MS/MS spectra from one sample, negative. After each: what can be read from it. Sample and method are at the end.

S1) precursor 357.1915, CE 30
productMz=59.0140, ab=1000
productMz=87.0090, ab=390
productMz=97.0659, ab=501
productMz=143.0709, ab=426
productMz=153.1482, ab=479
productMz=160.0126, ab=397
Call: The ion is C18H29O7-. Confidence 0.99. Eluted at 2.9 min.
Peak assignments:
  143.0709 C7H11O3-
  97.0659 C6H9O-
  87.0090 C3H3O3-
  59.0140 C2H3O2-

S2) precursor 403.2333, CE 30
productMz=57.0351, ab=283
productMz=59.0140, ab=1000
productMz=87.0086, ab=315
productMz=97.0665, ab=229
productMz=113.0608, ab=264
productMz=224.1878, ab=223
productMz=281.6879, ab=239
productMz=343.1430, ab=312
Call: The ion is C20H35O8-. Confidence 0.99. Eluted at 2.9 min.
Peak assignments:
  113.0608 C6H9O2-
  97.0665 C6H9O-
  87.0086 C3H3O3-
  59.0140 C2H3O2-
  57.0351 C3H5O-

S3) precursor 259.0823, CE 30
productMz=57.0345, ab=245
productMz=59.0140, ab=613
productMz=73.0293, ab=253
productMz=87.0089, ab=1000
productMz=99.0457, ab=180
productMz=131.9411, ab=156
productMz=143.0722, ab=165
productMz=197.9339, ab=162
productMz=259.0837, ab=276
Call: The ion is C11H15O7-. Confidence 0.99. Eluted at 2.9 min.
Peak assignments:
  259.0837 precursor
  143.0722 C7H11O3-
  99.0457 C5H7O2-
  87.0089 C3H3O3-
  73.0293 C3H5O2-
  59.0140 C2H3O2-
  57.0345 C3H5O-

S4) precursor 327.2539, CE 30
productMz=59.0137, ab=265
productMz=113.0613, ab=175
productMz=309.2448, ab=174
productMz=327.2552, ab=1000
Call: The ion is C19H35O4-. Confidence 0.99. Eluted at 2.9 min.
Peak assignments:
  327.2552 precursor
  113.0613 C6H9O2-
  59.0137 C2H3O2-

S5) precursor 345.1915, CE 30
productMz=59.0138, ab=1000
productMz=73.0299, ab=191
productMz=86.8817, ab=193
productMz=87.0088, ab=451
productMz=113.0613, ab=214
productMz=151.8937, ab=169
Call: The ion is C17H29O7-. Confidence 0.98. Eluted at 2.9 min.
Peak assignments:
  113.0613 C6H9O2-
  87.0088 C3H3O3-
  73.0299 C3H5O2-
  59.0138 C2H3O2-

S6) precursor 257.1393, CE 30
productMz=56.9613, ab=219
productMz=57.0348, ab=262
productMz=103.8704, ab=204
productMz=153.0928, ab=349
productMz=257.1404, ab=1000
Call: The ion is C13H21O5-. Confidence 0.95. Eluted at 2.9 min.
Chance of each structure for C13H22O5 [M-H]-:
  propyl 6-(2-methyl-1,3-dioxolan-2-yl)-3-oxohexanoate, CCCOC(=O)CC(=O)CCCC1(C)OCCO1: 0.18
  3-oxo-4,4-di(propan-2-yloxy)hept-6-enoic acid, C=CCC(OC(C)C)(OC(C)C)C(=O)CC(=O)O: 0.06
  other: 0.76
Peak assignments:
  257.1404 precursor
  153.0928 C9H13O2-
  57.0348 C3H5O-

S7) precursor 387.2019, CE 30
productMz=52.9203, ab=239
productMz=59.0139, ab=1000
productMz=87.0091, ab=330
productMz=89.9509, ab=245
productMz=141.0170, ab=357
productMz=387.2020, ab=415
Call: The ion is C19H31O8-. Confidence 0.93. Eluted at 2.9 min.
Peak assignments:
  387.2020 precursor
  87.0091 C3H3O3-
  59.0139 C2H3O2-

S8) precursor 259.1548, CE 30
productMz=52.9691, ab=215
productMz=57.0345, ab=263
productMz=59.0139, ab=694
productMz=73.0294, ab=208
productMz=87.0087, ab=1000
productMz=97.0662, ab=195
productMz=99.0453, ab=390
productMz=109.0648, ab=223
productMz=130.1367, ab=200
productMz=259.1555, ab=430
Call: The ion is C13H23O5-. Confidence 1.00. Eluted at 2.9 min.
Peak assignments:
  259.1555 precursor
  99.0453 C5H7O2-
  97.0662 C6H9O-
  87.0087 C3H3O3-
  73.0294 C3H5O2-
  59.0139 C2H3O2-
  57.0345 C3H5O-

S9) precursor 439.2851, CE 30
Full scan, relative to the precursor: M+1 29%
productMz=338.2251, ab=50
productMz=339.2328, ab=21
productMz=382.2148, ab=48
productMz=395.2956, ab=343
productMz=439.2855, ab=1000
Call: Ion C28H39O4-, likely [M-H]- of C28H40O4; structure open. Confidence 0.89. Eluted at 2.9 min.
Peak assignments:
  439.2855 precursor
  395.2956 C27H39O2- (loss of CO2)
  382.2148 C24H30O4-•
  339.2328 C23H31O2-
  338.2251 C23H30O2-•

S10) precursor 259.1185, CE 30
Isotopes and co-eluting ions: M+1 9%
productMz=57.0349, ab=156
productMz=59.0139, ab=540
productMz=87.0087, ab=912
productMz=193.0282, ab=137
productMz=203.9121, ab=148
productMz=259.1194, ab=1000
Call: The ion is C12H19O6-. Confidence 0.99. Eluted at 2.9 min.
Peak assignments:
  259.1194 precursor
  87.0087 C3H3O3-
  59.0139 C2H3O2-
  57.0349 C3H5O-

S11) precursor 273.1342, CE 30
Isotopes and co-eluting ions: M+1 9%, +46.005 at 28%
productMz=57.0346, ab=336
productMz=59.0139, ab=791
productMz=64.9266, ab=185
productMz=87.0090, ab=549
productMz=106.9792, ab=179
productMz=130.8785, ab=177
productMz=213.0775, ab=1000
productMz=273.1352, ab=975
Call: The ion is C13H21O6-. Confidence 1.00. Eluted at 2.9 min.
Peak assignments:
  273.1352 precursor
  213.0775 C10H13O5- (loss of C3H8O)
  87.0090 C3H3O3-
  59.0139 C2H3O2-
  57.0346 C3H5O-

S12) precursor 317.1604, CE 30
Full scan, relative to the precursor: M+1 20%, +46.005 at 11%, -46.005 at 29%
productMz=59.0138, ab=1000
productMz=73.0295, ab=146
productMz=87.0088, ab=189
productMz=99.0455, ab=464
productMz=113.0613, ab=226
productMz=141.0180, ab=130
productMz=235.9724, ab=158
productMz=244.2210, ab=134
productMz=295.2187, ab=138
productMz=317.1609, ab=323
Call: The ion is C15H25O7-. Confidence 0.98. Eluted at 2.9 min.
Peak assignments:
  317.1609 precursor
  113.0613 C6H9O2-
  99.0455 C5H7O2-
  87.0088 C3H3O3-
  73.0295 C3H5O2-
  59.0138 C2H3O2-

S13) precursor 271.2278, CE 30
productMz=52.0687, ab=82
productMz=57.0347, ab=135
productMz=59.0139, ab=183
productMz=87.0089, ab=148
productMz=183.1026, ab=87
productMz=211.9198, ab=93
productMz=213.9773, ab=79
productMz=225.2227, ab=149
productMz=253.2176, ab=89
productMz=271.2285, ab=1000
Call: The ion is C16H31O3-. Confidence 0.90. Eluted at 2.9 min.
Peak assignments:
  271.2285 precursor
  253.2176 C16H29O2- (loss of H2O)
  225.2227 C15H29O- (loss of CH2O2)
  87.0089 C3H3O3-
  59.0139 C2H3O2-
  57.0347 C3H5O-

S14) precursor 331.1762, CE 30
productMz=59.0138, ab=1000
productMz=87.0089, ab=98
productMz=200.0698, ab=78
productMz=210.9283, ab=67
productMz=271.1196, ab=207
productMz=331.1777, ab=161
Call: The ion is C16H27O7-. Confidence 0.98. Eluted at 2.9 min.
Peak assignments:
  331.1777 precursor
  271.1196 C13H19O6- (loss of C3H8O)
  87.0089 C3H3O3-
  59.0138 C2H3O2-

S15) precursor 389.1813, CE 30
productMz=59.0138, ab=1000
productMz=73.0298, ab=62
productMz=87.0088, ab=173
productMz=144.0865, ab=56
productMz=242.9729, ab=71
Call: The ion is C18H29O9-. Confidence 0.97. Eluted at 3.0 min.
Peak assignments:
  87.0088 C3H3O3-
  73.0298 C3H5O2-
  59.0138 C2H3O2-

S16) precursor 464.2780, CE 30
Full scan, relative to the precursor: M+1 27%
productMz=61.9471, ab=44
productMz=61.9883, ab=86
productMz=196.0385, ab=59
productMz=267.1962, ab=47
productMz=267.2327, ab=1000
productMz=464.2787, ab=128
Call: Level 3: LPE 17:1 | C22H44NO7P | [M-H]-. Eluted at 3.0 min.
Peak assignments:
  464.2787 precursor
  267.2327 C17H31O2-
  267.1962 C16H27O3-
  196.0385 C5H11NO5P-

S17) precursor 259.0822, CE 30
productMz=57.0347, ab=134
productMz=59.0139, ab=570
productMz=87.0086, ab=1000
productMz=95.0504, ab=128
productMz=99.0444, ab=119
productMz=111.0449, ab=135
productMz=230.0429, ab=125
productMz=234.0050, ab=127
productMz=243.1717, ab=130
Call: The ion is C11H15O7-. Confidence 0.99. Eluted at 3.0 min.
Peak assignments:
  230.0429 C9H10O7-•
  111.0449 C6H7O2-
  99.0444 C5H7O2-
  95.0504 C6H7O-
  87.0086 C3H3O3-
  59.0139 C2H3O2-
  57.0347 C3H5O-

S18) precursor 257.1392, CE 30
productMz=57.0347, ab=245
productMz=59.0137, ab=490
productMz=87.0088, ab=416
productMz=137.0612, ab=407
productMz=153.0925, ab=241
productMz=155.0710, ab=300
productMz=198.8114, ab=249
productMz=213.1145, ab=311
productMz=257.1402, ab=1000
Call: The ion is C13H21O5-. Confidence 1.00. Eluted at 3.0 min.
Peak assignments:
  257.1402 precursor
  155.0710 C8H11O3-
  153.0925 C9H13O2-
  137.0612 C8H9O2-
  87.0088 C3H3O3-
  59.0137 C2H3O2-
  57.0347 C3H5O-

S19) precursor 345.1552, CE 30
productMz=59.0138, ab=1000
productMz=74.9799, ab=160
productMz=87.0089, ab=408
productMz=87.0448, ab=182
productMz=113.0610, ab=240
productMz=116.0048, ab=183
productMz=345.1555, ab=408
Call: The ion is C16H25O8-. Confidence 0.97. Eluted at 3.0 min.
Peak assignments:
  345.1555 precursor
  113.0610 C6H9O2-
  87.0448 C4H7O2-
  87.0089 C3H3O3-
  59.0138 C2H3O2-

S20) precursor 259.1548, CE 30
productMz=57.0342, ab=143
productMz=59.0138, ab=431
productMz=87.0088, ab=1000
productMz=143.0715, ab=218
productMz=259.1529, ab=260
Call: The ion is C13H23O5-. Confidence 0.99. Eluted at 3.0 min.
Peak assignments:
  259.1529 precursor
  143.0715 C7H11O3-
  87.0088 C3H3O3-
  59.0138 C2H3O2-
  57.0342 C3H5O-

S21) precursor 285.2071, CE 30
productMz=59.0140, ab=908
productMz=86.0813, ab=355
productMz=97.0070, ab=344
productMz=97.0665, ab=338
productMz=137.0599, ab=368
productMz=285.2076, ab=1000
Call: The ion is C16H29O4-. Confidence 0.90. Eluted at 3.0 min.
Peak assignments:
  285.2076 precursor
  137.0599 C8H9O2-
  97.0665 C6H9O-
  59.0140 C2H3O2-

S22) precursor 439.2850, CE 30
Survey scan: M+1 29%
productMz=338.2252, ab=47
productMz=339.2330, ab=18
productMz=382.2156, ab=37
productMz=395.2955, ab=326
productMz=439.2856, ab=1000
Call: Ion C28H39O4-, likely [M-H]- of C28H40O4; structure open. Confidence 0.89. Eluted at 3.0 min.
Peak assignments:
  439.2856 precursor
  395.2955 C27H39O2- (loss of CO2)
  382.2156 C24H30O4-•
  339.2330 C23H31O2-
  338.2252 C23H30O2-•

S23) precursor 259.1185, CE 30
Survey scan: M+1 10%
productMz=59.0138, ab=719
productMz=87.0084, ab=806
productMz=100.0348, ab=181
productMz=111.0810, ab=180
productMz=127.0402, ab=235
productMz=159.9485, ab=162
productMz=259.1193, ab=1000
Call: The ion is C12H19O6-. Confidence 0.99. Eluted at 3.0 min.
Peak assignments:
  259.1193 precursor
  127.0402 C6H7O3-
  111.0810 C7H11O-
  87.0084 C3H3O3-
  59.0138 C2H3O2-

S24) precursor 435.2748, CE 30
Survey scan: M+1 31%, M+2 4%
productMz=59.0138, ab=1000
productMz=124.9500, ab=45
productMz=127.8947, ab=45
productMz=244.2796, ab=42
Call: The ion is C25H39O6-. Confidence 0.92. Eluted at 3.0 min.
Peak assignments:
  59.0138 C2H3O2-

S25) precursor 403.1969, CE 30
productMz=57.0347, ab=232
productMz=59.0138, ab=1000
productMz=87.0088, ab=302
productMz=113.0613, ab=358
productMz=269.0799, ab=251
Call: The ion is C19H31O9-. Confidence 0.96. Eluted at 3.0 min.
Peak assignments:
  113.0613 C6H9O2-
  87.0088 C3H3O3-
  59.0138 C2H3O2-
  57.0347 C3H5O-

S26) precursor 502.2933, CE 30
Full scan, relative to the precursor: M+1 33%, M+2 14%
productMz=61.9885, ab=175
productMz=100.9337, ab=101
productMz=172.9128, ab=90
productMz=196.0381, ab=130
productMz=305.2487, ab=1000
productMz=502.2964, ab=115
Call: lysophosphatidylethanolamine; LPE 20:3; C25H46NO7P; [M-H]-. Eluted at 3.0 min.
Peak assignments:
  502.2964 precursor
  305.2487 C20H33O2-
  196.0381 C5H11NO5P-

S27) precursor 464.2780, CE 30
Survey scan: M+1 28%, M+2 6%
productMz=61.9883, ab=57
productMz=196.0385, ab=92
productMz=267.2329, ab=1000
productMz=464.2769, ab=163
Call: Fragments are those of a lysophosphatidylethanolamine. Mass fits LPE 17:1, C22H44NO7P, as [M-H]-. Eluted at 3.1 min.
Peak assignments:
  464.2769 precursor
  267.2329 C17H31O2-
  196.0385 C5H11NO5P-

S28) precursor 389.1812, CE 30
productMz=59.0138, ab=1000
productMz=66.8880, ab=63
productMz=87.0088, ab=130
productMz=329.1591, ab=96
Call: The ion is C18H29O9-. Confidence 0.97. Eluted at 3.1 min.
Peak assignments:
  87.0088 C3H3O3-
  59.0138 C2H3O2-

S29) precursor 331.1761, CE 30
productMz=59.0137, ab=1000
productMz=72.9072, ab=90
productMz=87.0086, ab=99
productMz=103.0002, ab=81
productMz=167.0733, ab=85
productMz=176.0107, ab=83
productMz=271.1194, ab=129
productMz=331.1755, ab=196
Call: The ion is C16H27O7-. Confidence 0.98. Eluted at 3.1 min.
Peak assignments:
  331.1755 precursor
  271.1194 C13H19O6- (loss of C3H8O)
  87.0086 C3H3O3-
  59.0137 C2H3O2-

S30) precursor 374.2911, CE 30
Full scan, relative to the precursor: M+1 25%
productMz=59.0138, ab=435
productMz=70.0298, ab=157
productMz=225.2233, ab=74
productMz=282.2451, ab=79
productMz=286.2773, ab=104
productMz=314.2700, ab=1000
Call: The ion is C20H40NO5-. Likely class: Carboxylic acids and derivatives. Confidence 1.00. Eluted at 3.1 min.
Peak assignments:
  314.2700 C18H36NO3- (loss of C2H4O2)
  225.2233 C15H29O-
  70.0298 C3H4NO-
  59.0138 C2H3O2-

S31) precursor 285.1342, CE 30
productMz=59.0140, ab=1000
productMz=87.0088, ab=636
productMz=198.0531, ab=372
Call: The ion is C14H21O6-. Confidence 0.92. Eluted at 3.1 min.
Peak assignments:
  198.0531 C9H10O5-•
  87.0088 C3H3O3-
  59.0140 C2H3O2-

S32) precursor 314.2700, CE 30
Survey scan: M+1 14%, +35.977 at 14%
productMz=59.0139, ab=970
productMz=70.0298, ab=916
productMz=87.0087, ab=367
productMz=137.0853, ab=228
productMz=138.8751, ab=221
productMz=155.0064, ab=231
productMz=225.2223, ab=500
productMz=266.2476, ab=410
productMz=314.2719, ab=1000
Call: Ion C18H36NO3-, likely [M-H]- of C18H37NO3; structure open. Confidence 0.95. Eluted at 3.1 min.
Chance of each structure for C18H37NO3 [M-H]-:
  CCCCCCCCCCCCCCC(O)C(CO)NC=O (in silico): 0.07
  CC(C)CCCCCCCCCCCC(O)C(CO)NC=O (in silico): 0.06
  other: 0.87
Peak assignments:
  314.2719 precursor
  225.2223 C15H29O- (loss of C3H7NO2)
  137.0853 C8H11NO-•
  87.0087 C3H3O3-
  70.0298 C3H4NO-
  59.0139 C2H3O2-

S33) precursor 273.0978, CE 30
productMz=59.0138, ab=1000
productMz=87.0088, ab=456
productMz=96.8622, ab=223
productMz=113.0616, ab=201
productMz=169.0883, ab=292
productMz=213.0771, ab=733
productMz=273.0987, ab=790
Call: The ion is C12H17O7-. Confidence 0.99. Eluted at 3.1 min.
Peak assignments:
  273.0987 precursor
  213.0771 C10H13O5- (loss of C2H4O2)
  113.0616 C6H9O2-
  87.0088 C3H3O3-
  59.0138 C2H3O2-

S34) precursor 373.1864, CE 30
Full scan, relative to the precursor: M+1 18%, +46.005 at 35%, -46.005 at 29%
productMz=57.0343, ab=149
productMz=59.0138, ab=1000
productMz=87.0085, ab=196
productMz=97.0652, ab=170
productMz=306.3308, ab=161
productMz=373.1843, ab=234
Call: The ion is C18H29O8-. Confidence 0.98. Eluted at 3.1 min.
Peak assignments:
  373.1843 precursor
  97.0652 C6H9O-
  87.0085 C3H3O3-
  59.0138 C2H3O2-
  57.0343 C3H5O-

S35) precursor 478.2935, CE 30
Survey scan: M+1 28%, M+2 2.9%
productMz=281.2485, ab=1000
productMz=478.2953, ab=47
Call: Lipid: LPE 18:1 (C23H46NO7P, [M-H]-). Eluted at 3.1 min.
Peak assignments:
  478.2953 precursor
  281.2485 C18H33O2-

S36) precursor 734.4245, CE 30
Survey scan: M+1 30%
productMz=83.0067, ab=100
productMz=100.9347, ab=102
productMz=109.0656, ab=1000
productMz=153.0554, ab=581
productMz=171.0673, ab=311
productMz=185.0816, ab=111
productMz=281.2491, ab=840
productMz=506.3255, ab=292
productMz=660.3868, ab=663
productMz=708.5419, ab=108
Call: The ion is C36H65NO12P-. Likely class: Glycerophospholipids. Confidence 0.97. Eluted at 3.1 min.
Peak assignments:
  660.3868 C33H59NO10P- (loss of C3H6O2)
  506.3255 C25H49NO7P-
  281.2491 C18H33O2-
  185.0816 C9H13O4-
  153.0554 C8H9O3-
  109.0656 C7H9O-

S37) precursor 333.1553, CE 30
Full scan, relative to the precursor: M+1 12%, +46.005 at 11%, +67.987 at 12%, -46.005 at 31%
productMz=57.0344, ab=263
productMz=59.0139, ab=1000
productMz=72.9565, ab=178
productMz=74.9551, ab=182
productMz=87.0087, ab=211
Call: The ion is C15H25O8-. Confidence 0.90. Eluted at 3.1 min.
Peak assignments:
  87.0087 C3H3O3-
  59.0139 C2H3O2-
  57.0344 C3H5O-

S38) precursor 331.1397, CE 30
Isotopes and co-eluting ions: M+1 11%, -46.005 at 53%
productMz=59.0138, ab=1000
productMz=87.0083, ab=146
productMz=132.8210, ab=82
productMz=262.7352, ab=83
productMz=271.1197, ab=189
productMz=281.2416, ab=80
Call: The ion is C15H23O8-. Confidence 0.99. Eluted at 3.1 min.
Peak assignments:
  87.0083 C3H3O3-
  59.0138 C2H3O2-

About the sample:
Organism: Caenorhabditis elegans
Acquired on: Thermo Orbitrap ID-X Tribrid
Time: day 1 adult
Genotype: osm-8(dr170) mutant
Method: negative mode lipidomics, C18
Material: whole worms (day 1 adults)
Medium: NGM plates with OP50, 51 mM NaCl
Run details: sample source: C.Elegans tissue
Project: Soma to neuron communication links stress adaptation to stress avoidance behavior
